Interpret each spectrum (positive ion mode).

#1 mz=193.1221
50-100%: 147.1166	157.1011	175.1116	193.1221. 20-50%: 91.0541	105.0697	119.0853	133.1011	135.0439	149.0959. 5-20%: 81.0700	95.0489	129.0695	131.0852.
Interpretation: Ion formula C12H17O2+; adduct and structure open. It comes off at 4.1 min.
Peaks: 81.0700 C6H9+; 91.0541 C7H7+; 95.0489 C6H7O+ loss of C6H10O; 105.0697 C8H9+ loss of C4H8O2; 119.0853 C9H11+ loss of C3H6O2; 129.0695 C10H9+ loss of C2H8O2; 131.0852 C10H11+ loss of C2H6O2; 133.1011 C10H13+ loss of C2H4O2; 135.0439 C8H7O2+ loss of C4H10; 147.1166 C11H15+ loss of CH2O2; 149.0959 C10H13O+ loss of C2H4O; 157.1011 C12H13+ loss of 2 H2O; 175.1116 C12H15O+ loss of H2O; 193.1221 precursor

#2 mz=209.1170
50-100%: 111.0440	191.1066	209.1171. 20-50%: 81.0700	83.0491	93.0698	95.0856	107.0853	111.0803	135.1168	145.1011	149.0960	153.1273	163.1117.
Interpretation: Ion formula C12H17O3+; adduct and structure open. It comes off at 4.3 min.
Peaks: 81.0700 C6H9+; 83.0491 C5H7O+; 93.0698 C7H9+; 95.0856 C7H11+; 107.0853 C8H11+; 111.0440 C6H7O2+ loss of C6H10O; 111.0803 C7H11O+ loss of C5H6O2; 135.1168 C10H15+ loss of C2H2O3; 145.1011 C11H13+ loss of CH2O2 + H2O; 149.0960 C10H13O+ loss of C2H4O2; 153.1273 C10H17O+ loss of C2O2; 163.1117 C11H15O+ loss of CH2O2; 191.1066 C12H15O2+ loss of H2O; 209.1171 precursor

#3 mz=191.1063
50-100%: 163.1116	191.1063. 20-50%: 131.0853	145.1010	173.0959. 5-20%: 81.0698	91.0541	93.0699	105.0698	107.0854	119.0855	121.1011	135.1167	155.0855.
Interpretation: Ion formula C12H15O2+; adduct and structure open. It comes off at 4.3 min.
Peaks: 81.0698 C6H9+; 91.0541 C7H7+; 93.0699 C7H9+ loss of C5H6O2; 105.0698 C8H9+ loss of C4H6O2; 107.0854 C8H11+ loss of C4H4O2; 119.0855 C9H11+ loss of C3H4O2; 121.1011 C9H13+ loss of C3H2O2; 131.0853 C10H11+ loss of C2H4O2; 135.1167 C10H15+ loss of C2O2; 145.1010 C11H13+ loss of CH2O2; 155.0855 C12H11+ loss of 2 H2O; 163.1116 C11H15O+ loss of CO; 173.0959 C12H13O+ loss of H2O; 191.1063 precursor

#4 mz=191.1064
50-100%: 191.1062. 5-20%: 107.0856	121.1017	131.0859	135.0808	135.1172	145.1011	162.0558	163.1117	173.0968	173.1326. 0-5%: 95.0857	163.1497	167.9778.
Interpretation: Ion formula C12H15O2+; adduct and structure open. It comes off at 5.3 min.
Peaks: 95.0857 C7H11+ loss of C5H4O2; 107.0856 C8H11+ loss of C4H4O2; 121.1017 C9H13+ loss of C3H2O2; 131.0859 C10H11+ loss of C2H4O2; 135.0808 C9H11O+ loss of C3H4O; 135.1172 C10H15+ loss of C2O2; 145.1011 C11H13+ loss of CH2O2; 163.1117 C11H15O+ loss of CO; 173.0968 C12H13O+ loss of H2O; 191.1062 precursor

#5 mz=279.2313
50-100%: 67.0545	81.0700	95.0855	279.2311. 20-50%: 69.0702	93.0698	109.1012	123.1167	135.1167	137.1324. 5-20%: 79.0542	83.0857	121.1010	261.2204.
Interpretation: Ion formula C18H31O2+; adduct and structure open. It comes off at 5.6 min.
Peaks: 67.0545 C5H7+; 69.0702 C5H9+; 79.0542 C6H7+; 81.0700 C6H9+; 83.0857 C6H11+; 93.0698 C7H9+; 95.0855 C7H11+; 109.1012 C8H13+; 121.1010 C9H13+; 123.1167 C9H15+; 135.1167 C10H15+; 137.1324 C10H17+; 261.2204 C18H29O+ loss of H2O; 279.2311 precursor

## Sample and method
Sample origin: Mus musculus
Mass spectrometer: Q Exactive
This injection: treatment: MV; method: C18 reverse phase, positive mode, Q Exactive; extract: methanol-water (1:1); material: stool; sleep: ad libitum; time: post stress; latitude and longitude as deposited: 42.06 N, 87.67 W; strain: C57BL/6N
Title: ONR Primary - Stool
Keywords: sleep, GNPS, ONR, Stool, Metabolomics
